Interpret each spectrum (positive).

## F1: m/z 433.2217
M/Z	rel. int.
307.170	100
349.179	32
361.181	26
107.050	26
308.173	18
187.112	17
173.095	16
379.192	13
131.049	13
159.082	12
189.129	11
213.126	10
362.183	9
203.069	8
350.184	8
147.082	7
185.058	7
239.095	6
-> Ion C24H33O7+, likely [M+H]+ of C24H32O7; structure open. Retention 3.6 min.
Peak assignments: 379.192 C24H27O4+ (3 H2O lost); 361.181 C24H25O3+ (H8O4 lost); 349.179 C23H25O3+ (CH8O4 lost); 307.170 C21H23O2+ (C3H10O5 lost); 213.126 C15H17O+; 203.069 C12H11O3+; 189.129 C13H17O+; 187.112 C13H15O+; 185.058 C12H9O2+; 173.095 C12H13O+; 159.082 C11H11O+; 147.082 C10H11O+; 131.049 C9H7O+; 107.050 C7H7O+

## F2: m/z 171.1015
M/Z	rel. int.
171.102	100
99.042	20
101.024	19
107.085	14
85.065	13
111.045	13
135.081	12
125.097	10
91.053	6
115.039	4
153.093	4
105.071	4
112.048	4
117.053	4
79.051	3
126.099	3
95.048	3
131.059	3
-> Ion formula C9H15O3+; adduct and structure open. Retention 4.1 min.
Peak assignments: 171.102 C9H15O3+ precursor; 153.093 C9H13O2+ (H2O lost); 135.081 C9H11O+ (2 H2O lost); 125.097 C8H13O+ (CH2O2 lost); 117.053 C5H9O3+ (C4H6 lost); 115.039 C5H7O3+ (C4H8 lost); 111.045 C6H7O2+ (C3H8O lost); 107.085 C8H11+ (CH2O2 + H2O lost); 105.071 C8H9+ (CH6O3 lost); 101.024 C4H5O3+ (C5H10 lost); 99.042 C5H7O2+ (C4H8O lost); 95.048 C6H7O+ (C3H8O2 lost); 91.053 C7H7+ (C2H8O3 lost); 85.065 C5H9O+ (C4H6O2 lost)

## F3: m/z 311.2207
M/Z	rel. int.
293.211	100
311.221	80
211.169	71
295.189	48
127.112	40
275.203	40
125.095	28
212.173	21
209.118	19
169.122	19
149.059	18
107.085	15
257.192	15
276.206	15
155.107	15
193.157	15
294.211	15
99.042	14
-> Best ion formula, uncertain: C18H31O4+. Retention 3.8 min.
Peak assignments: 311.221 C18H31O4+ precursor; 295.189 C17H27O4+ (CH4 lost); 293.211 C18H29O3+ (H2O lost); 275.203 C18H27O2+ (2 H2O lost); 257.192 C18H25O+ (3 H2O lost); 211.169 C13H23O2+ (C5H8O2 lost); 209.118 C12H17O3+ (C6H14O lost); 193.157 C13H21O+ (C5H10O3 lost); 169.122 C10H17O2+ (C8H14O2 lost); 155.107 C9H15O2+ (C9H16O2 lost); 149.059 C9H9O2+ (C9H22O2 lost); 127.112 C8H15O+ (C10H16O3 lost); 125.095 C8H13O+ (C10H18O3 lost); 107.085 C8H11+; 99.042 C5H7O2+

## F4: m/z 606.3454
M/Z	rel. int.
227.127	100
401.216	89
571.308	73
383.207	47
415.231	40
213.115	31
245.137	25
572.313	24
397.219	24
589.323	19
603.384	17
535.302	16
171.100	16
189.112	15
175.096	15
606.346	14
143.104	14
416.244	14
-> Ion formula C29H52NO12+; adduct and structure open. Retention 5.0 min.
Peak assignments: 606.346 C29H52NO12+ precursor; 589.323 C29H49O12+ (NH3 lost); 571.308 C29H47O11+ (H2O + NH3 lost); 415.231 C21H35O8+ (C8H17NO4 lost); 401.216 C20H33O8+; 397.219 C21H33O7+; 383.207 C20H31O7+; 245.137 C12H21O5+; 227.127 C12H19O4+; 189.112 C9H17O4+; 175.096 C8H15O4+; 171.100 C9H15O3+

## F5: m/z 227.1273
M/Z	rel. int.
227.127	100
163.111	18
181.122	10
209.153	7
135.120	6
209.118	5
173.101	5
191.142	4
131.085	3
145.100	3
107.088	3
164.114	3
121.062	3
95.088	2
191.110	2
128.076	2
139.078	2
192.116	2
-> Ion formula C12H19O4+; adduct and structure open. Retention 3.7 min.
Peak assignments: 227.127 C12H19O4+ precursor; 209.118 C12H17O3+ (H2O lost); 181.122 C11H17O2+ (CH2O2 lost); 163.111 C11H15O+ (CH2O2 + H2O lost); 145.100 C11H13+ (CH6O4 lost); 131.085 C10H11+ (C2H8O4 lost)

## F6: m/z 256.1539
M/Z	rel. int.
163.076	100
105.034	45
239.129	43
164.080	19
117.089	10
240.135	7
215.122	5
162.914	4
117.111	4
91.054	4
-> Ion C13H22NO4+, likely [M+NH4]+ of C13H18O4; structure open. Retention 4.0 min.
Peak assignments: 239.129 C13H19O4+ (NH3 lost); 163.076 C10H11O2+ (C3H11NO2 lost); 117.089 C6H13O2+ (C7H9NO2 lost); 105.034 C7H5O+ (C6H17NO3 lost); 91.054 C7H7+ (C6H15NO4 lost)

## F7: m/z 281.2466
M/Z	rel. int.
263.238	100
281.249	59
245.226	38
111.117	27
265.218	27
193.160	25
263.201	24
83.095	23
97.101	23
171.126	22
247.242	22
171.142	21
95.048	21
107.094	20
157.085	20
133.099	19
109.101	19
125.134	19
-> Ion formula C18H33O2+; adduct and structure open. Retention 6.2 min.
Peak assignments: 281.249 C18H33O2+ precursor; 265.218 C17H29O2+ (CH4 lost); 263.238 C18H31O+ (H2O lost); 245.226 C18H29+ (2 H2O lost); 193.160 C13H21O+ (C5H12O lost); 133.099 C10H13+ (C8H20O2 lost); 125.134 C9H17+ (C9H16O2 lost); 111.117 C8H15+ (C10H18O2 lost); 109.101 C8H13+ (C10H20O2 lost); 97.101 C7H13+ (C11H20O2 lost); 95.048 C6H7O+ (C12H26O lost)

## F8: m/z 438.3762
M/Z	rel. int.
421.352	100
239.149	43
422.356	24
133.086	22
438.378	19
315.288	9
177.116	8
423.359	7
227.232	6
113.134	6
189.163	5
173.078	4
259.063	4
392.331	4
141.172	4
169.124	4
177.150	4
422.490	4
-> Ion C23H52NO6+, likely [M+NH4]+ of C23H48O6; structure open. Retention 6.8 min.
Possible structures for C23H48O6 [M+NH4]+ (probability): 2-[2-[2-[2-(2-tridecoxyethoxy)ethoxy]ethoxy]ethoxy]ethanol, CCCCCCCCCCCCCOCCOCCOCCOCCOCCO 37%; CCCCCCCCCCC(C)COCCOCCOCCOCCOCCO (in silico) 3%; none of these 60%
Peak assignments: 438.378 C23H52NO6+ precursor; 421.352 C23H49O6+ (NH3 lost); 239.149 C10H23O6+ (C13H29N lost); 189.163 C14H21+; 177.150 C9H21O3+; 169.124 C10H17O2+; 113.134 C8H17+

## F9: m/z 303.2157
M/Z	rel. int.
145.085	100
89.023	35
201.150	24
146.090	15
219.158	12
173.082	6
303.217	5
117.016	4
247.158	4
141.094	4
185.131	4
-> Ion C16H31O5+, likely [M+H]+ of C16H30O5; structure open. Retention 6.7 min.
Possible structures for C16H30O5 [M+H]+ (probability): dibutyl 2-butoxybutanedioate, CCCCOC(=O)CC(OCCCC)C(=O)OCCCC 50%; bis(2-methylpropyl) 2-(2-methylpropoxy)butanedioate, CC(C)COC(=O)CC(OCC(C)C)C(=O)OCC(C)C 15%; none of these 35%
Peak assignments: 303.217 C16H31O5+ precursor; 219.158 C11H23O4+ (C5H8O lost); 201.150 C11H21O3+ (C5H10O2 lost); 185.131 C14H17+ (C2H14O5 lost); 173.082 C8H13O4+ (C8H18O lost); 145.085 C7H13O3+ (C9H18O2 lost); 117.016 C4H5O4+ (C12H26O lost); 89.023 C3H5O3+

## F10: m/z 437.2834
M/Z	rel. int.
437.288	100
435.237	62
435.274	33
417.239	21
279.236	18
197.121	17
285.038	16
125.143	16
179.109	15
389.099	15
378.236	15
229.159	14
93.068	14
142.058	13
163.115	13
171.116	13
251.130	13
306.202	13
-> No confident match or formula. Retention 3.9 min.

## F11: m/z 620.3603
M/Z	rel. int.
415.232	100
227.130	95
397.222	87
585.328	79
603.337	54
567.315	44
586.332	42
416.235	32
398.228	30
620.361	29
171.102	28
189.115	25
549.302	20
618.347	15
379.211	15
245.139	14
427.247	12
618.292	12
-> Ion formula C30H54NO12+; adduct and structure open. Retention 5.2 min.
Peak assignments: 620.361 C30H54NO12+ precursor; 603.337 C30H51O12+ (NH3 lost); 585.328 C30H49O11+ (H2O + NH3 lost); 567.315 C30H47O10+ (2 H2O + NH3 lost); 549.302 C30H45O9+ (H9NO3 lost); 415.232 C21H35O8+; 397.222 C21H33O7+; 245.139 C12H21O5+; 227.130 C12H19O4+; 171.102 C9H15O3+

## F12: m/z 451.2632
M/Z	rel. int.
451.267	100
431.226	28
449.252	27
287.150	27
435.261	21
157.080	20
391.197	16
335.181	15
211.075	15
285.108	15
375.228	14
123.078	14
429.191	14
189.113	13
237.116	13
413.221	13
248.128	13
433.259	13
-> No confident match or formula. Retention 3.8 min.

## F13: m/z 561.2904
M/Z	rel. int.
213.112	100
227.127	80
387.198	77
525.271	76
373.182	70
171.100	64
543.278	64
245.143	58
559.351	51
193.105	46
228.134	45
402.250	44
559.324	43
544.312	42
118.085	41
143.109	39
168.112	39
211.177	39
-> C30H35F2N8O+ fits the precursor and fragments; [M+H]+ of C30H34F2N8O. Structure not assigned. Retention 4.7 min.
Peak assignments: 543.278 C30H33F2N8+ (H2O lost); 245.143 C15H18FN2+; 228.134 C8H15FN7+; 168.112 C8H14N3O+

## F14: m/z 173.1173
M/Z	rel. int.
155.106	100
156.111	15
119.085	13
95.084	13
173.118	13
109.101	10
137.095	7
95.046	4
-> Ion C9H17O3+, likely [M+H]+ of C9H16O3; structure open. Retention 3.8 min.
Possible structures for C9H16O3 [M+H]+ (probability): 4-oxononanoic acid, CCCCCC(=O)CCC(=O)O 20%; 6-(2-hydroxybutyl)oxan-2-one, CCC(O)CC1CCCC(=O)O1 6%; none of these 74%
Peak assignments: 173.118 C9H17O3+ precursor; 155.106 C9H15O2+ (H2O lost); 137.095 C9H13O+ (2 H2O lost); 119.085 C9H11+ (3 H2O lost); 109.101 C8H13+ (CH2O2 + H2O lost); 95.084 C7H11+ (C2H6O3 lost)

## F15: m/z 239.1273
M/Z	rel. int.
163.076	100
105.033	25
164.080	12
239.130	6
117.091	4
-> Ion C13H19O4+, likely [M+H]+ of C13H18O4; structure open. Retention 4.0 min.
Possible structures for C13H18O4 [M+H]+ (probability): 1-(2-hydroxypropoxy)propan-2-yl benzoate, CC(O)COCC(C)OC(=O)c1ccccc1 30%; 3-(3-hydroxypropoxy)propyl benzoate, O=C(OCCCOCCCO)c1ccccc1 12%; 2-(2-hydroxypropoxy)propyl benzoate, CC(O)COC(C)COC(=O)c1ccccc1 6%; 1-(1-hydroxypropan-2-yloxy)propan-2-yl benzoate, CC(CO)OCC(C)OC(=O)c1ccccc1 6%; 2-(1-hydroxypropan-2-yloxy)propyl benzoate, CC(CO)OC(C)COC(=O)c1ccccc1 3%; none of these 43%
Peak assignments: 239.130 C13H19O4+ precursor; 163.076 C10H11O2+ (C3H8O2 lost); 117.091 C6H13O2+ (C7H6O2 lost); 105.033 C7H5O+ (C6H14O3 lost)

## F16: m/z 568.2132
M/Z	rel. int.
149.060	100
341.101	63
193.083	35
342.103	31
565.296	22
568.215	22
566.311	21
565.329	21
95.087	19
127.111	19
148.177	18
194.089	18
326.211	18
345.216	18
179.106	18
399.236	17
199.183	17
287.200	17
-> Unknown. Retention 6.0 min.

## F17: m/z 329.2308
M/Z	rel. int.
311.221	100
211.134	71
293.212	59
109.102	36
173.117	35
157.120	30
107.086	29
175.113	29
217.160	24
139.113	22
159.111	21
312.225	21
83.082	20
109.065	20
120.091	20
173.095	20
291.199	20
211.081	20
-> Best ion formula, uncertain: C18H33O5+. Retention 4.5 min.
Peak assignments: 311.221 C18H31O4+ (H2O lost); 293.212 C18H29O3+ (2 H2O lost); 217.160 C15H21O+ (C3H12O4 lost); 211.134 C12H19O3+ (C6H14O2 lost); 175.113 C12H15O+ (C6H18O4 lost); 173.117 C9H17O3+ (C9H16O2 lost); 173.095 C12H13O+ (C6H20O4 lost); 139.113 C9H15O+ (C9H18O4 lost); 109.102 C8H13+; 109.065 C7H9O+; 107.086 C8H11+

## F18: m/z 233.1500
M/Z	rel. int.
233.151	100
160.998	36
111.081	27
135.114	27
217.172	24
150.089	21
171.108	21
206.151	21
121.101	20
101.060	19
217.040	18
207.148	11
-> No confident match or formula. Retention 4.7 min.

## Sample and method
Instrument: maXis
Run type: blank
Method: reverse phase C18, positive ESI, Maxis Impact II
Title: Lululemon clothes study
Tags: clothes, beauty
Repository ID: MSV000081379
